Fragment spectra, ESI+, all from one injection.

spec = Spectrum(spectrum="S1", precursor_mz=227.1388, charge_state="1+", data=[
    (124.0881, 21.9),
    (125.0703, 28.2, "C6H9N2O+"),
    (136.1100, 30.7, "C9H14N+ (loss of C2H5NO3)"),
    (142.0884, 62.1),
    (154.0753, 23.7),
    (164.1063, 76.9, "C10H14NO+ (loss of CH5NO2)"),
    (181.1339, 100.0, "C10H17N2O+ (loss of CH2O2)"),
    (182.1179, 25.0, "C10H16NO2+ (loss of CH3NO)"),
    (209.1292, 90.9, "C11H17N2O2+ (loss of H2O)"),
    (210.1118, 57.7, "C11H16NO3+ (loss of NH3)")
])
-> Composition C11H19N2O3+; not identified further. Likely class: Carboxylic acids and derivatives. tR 0.4 min.
Candidates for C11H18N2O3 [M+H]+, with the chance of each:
- cyclo(2-Hydroxy-Pro-Leu), CC(C)CC1NC(=O)C2(O)CCCN2C1=O, p=7%
- Staphyloamide A, CCC(C)C1NC(=O)C2(O)CCCN2C1=O, p=4%
- none of these, p=89%

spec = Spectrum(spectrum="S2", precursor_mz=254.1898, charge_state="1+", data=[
    (210.1270, 7.3, "C15H16N+ (loss of C3H8)"),
    (224.1439, 68.9, "C16H18N+ (loss of C2H6)"),
    (225.1501, 16.6),
    (254.1901, 100.0, "precursor")
])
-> Composition C18H24N+; not identified further. tR 4.2 min.

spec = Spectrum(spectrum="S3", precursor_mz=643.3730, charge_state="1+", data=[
    (146.0936, 100.0),
    (184.0776, 19.6),
    (462.2591, 17.2),
    (482.3332, 41.0),
    (500.3423, 27.8),
    (518.3614, 49.9),
    (607.3505, 36.5, "C40H45F2N2O+ (loss of 2 H2O)"),
    (608.3515, 25.4, "C40H47FNO3+ (loss of H2FN)"),
    (625.3640, 26.6, "C40H47F2N2O2+ (loss of H2O)"),
    (643.3640, 22.9, "precursor")
])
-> C40H49F2N2O3+ fits the precursor and fragments; [M+H]+ of C40H48F2N2O3. Structure not assigned. tR 4.3 min.

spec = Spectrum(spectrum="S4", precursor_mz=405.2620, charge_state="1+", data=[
    (145.1027, 36.9, "C11H13+"),
    (169.0977, 36.7),
    (197.1321, 60.2, "C15H17+"),
    (213.1645, 38.8, "C16H21+"),
    (227.1420, 40.2, "C16H19O+"),
    (243.1374, 53.3, "C16H19O2+"),
    (251.1762, 34.9),
    (253.1942, 36.2, "C19H25+"),
    (351.2297, 100.0, "C24H31O2+ (loss of 3 H2O)"),
    (369.2393, 36.3, "C24H33O3+ (loss of 2 H2O)")
])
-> Likely formula C24H36O5 ([M+H]+, ion C24H37O5+). Likely class: Steroids and steroid derivatives. tR 4.3 min.

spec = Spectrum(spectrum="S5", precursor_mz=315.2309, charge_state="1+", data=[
    (143.0869, 50.9, "C11H11+"),
    (145.1040, 44.1),
    (159.1170, 48.2, "C12H15+"),
    (171.1187, 68.8),
    (185.1337, 36.9, "C14H17+"),
    (197.1314, 45.4, "C15H17+"),
    (215.1426, 40.4, "C15H19O+"),
    (223.1481, 77.1),
    (229.1587, 52.0, "C16H21O+ (loss of C5H10O)"),
    (297.2190, 100.0, "C21H29O+ (loss of H2O)")
])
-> Composition C21H31O2+; not identified further. Likely class: Steroids and steroid derivatives. tR 4.4 min.

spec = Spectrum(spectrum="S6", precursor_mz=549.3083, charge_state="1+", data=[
    (213.1648, 10.3),
    (253.1956, 32.1),
    (281.2250, 14.5, "C21H29+"),
    (379.2978, 14.1, "C24H43OS+"),
    (397.3079, 46.2),
    (398.3128, 12.6),
    (415.3189, 100.0, "C24H47O3S+"),
    (416.3218, 30.5),
    (433.3276, 25.1),
    (434.3330, 8.2)
])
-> Likely formula C27H48O9S ([M+H]+, ion C27H49O9S+). Likely class: Steroids and steroid derivatives. tR 4.4 min.
Candidates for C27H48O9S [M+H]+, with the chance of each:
- 5beta-scymnol sulfate, CC(CCC(O)C(CO)COS(=O)(=O)O)C1CCC2C3C(O)CC4CC(O)CCC4(C)C3CC(O)C12C, p=30%
- none of these, p=70%

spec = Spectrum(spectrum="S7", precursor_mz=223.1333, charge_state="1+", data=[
    (95.0852, 17.4, "C7H11+"),
    (105.0711, 36.2, "C8H9+"),
    (107.0871, 58.7, "C8H11+"),
    (109.0668, 20.4),
    (121.0647, 100.0, "C8H9O+"),
    (121.0999, 25.4, "C9H13+"),
    (135.0836, 47.3),
    (149.1358, 49.5),
    (159.1198, 21.0),
    (177.1271, 54.1, "C12H17O+ (loss of CH2O2)")
])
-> Composition C13H19O3+; not identified further. tR 4.7 min.

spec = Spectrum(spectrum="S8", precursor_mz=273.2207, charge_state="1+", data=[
    (105.0697, 15.7, "C8H9+"),
    (145.1030, 57.1),
    (147.1149, 29.2, "C11H15+"),
    (159.1168, 21.5, "C12H15+"),
    (173.1315, 40.0, "C13H17+"),
    (174.1414, 11.7),
    (187.1474, 16.1, "C14H19+ (loss of C5H10O)"),
    (199.1529, 16.0),
    (255.2090, 100.0, "C19H27+ (loss of H2O)"),
    (256.2170, 26.1)
])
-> Composition C19H29O+; not identified further. Likely class: Steroids and steroid derivatives. tR 4.9 min.
Candidates, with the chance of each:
- CC12CCC3C(CC=C4CCCCC43C)C1CCC2=O as [M+H]+, p=6%
- Androsterone, CC12CCC3C(CCC4CC(O)CCC43C)C1CCC2=O as [M+H-H2O]+, p=5%
- none of these, p=89%

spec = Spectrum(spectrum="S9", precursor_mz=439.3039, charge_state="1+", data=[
    (159.1165, 12.4, "C12H15+"),
    (199.1476, 13.6, "C15H19+"),
    (253.1955, 18.0),
    (255.2098, 14.0),
    (259.1690, 13.6),
    (335.2359, 15.1, "C24H31O+"),
    (355.2627, 16.4, "C24H35O2+ (loss of CH8O4)"),
    (367.2617, 100.0, "C25H35O2+ (loss of H8O4)"),
    (368.2642, 25.8),
    (385.2702, 30.8, "C25H37O3+ (loss of 3 H2O)")
])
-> Level 3: related to the [M+H]+ ion of 3alpha,6beta,7beta,12alpha-Tetrahydroxy-5beta-cholan-24-oic Acid, CC(CCC(=O)O)C1CCC2C3C(O)C(O)C4CC(O)CCC4(C)C3CC(O)C12C, with +CH2 (+14.0157 Da). 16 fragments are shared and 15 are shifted. Formula C25H42O6, [M+H]+. Treat the relationship as a lead only. tR 5.0 min.

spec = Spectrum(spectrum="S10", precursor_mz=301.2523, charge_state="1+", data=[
    (159.1168, 13.4, "C12H15+"),
    (173.1312, 30.7, "C13H17+"),
    (175.1488, 14.0, "C13H19+"),
    (187.1498, 16.1, "C14H19+"),
    (199.1449, 15.5),
    (201.1638, 39.3, "C15H21+"),
    (213.1660, 12.6),
    (227.1813, 14.4, "C17H23+ (loss of C4H10O)"),
    (283.2410, 100.0, "C21H31+ (loss of H2O)"),
    (284.2407, 24.5)
])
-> Composition C21H33O+; not identified further. tR 5.6 min.

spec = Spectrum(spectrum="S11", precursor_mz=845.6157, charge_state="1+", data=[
    (337.2512, 9.2, "C24H33O+"),
    (369.2767, 100.0, "C25H37O2+"),
    (370.2804, 28.5),
    (387.2871, 51.8, "C25H39O3+"),
    (388.2911, 14.5)
])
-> Composition C50H85O10+; not identified further. Likely class: Steroids and steroid derivatives. tR 5.6 min.
Candidates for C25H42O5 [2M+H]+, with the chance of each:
- Cholic Acid, Methyl Ester, COC(=O)CCC(C)C1CCC2C3C(O)CC4CC(O)CCC4(C)C3CC(O)C12C, p=30%
- COC(=O)CCC(C)C1CC(O)C2C3C(O)CC4CC(O)CCC4(C)C3CCC12C, p=4%
- COC(=O)CCC(C)C1CCC2C3CCC4(O)CC(O)CCC4(C)C3CC(O)C12C, p=3%
- none of these, p=63%

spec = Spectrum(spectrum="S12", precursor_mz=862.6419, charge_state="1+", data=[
    (184.0745, 15.5),
    (337.2459, 6.9),
    (369.2778, 93.9, "C25H37O2+"),
    (370.2834, 22.5),
    (387.2864, 100.0, "C25H39O3+"),
    (388.2915, 26.9),
    (405.3016, 11.1, "C25H41O4+"),
    (440.3354, 15.7),
    (443.2755, 26.8),
    (445.2924, 78.5)
])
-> Composition C50H88NO10+; not identified further. Another ion of the same compound would help confirm this. tR 5.7 min.

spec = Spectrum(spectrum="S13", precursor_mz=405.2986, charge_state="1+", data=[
    (145.1043, 28.6),
    (159.1177, 30.0, "C12H15+"),
    (184.0716, 30.4),
    (185.1337, 31.6, "C14H17+"),
    (199.1487, 43.4, "C15H19+"),
    (209.1357, 28.8),
    (213.1655, 78.5, "C16H21+"),
    (227.1449, 57.6),
    (227.1798, 36.5, "C17H23+"),
    (369.2770, 100.0, "C25H37O2+ (loss of 2 H2O)")
])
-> Level 4: C25H41O4+. tR 5.7 min.

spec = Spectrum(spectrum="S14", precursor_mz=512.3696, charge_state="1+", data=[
    (104.1091, 74.6),
    (125.0011, 16.3, "C2H6O4P+"),
    (181.0277, 7.4),
    (184.0736, 100.0),
    (185.0774, 7.0),
    (512.3706, 22.9, "precursor")
])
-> Composition C25H55NO7P+; not identified further. tR 5.9 min.

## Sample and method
Source given for the study: animalia
Acquired on: maXis
Preparation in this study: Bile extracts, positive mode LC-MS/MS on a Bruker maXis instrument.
Material: bile
Method: positive mode LC-MS/MS, maXis
Title: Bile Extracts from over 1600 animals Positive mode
Keywords: Bile Acids, Animals, Bile Salts
Accession: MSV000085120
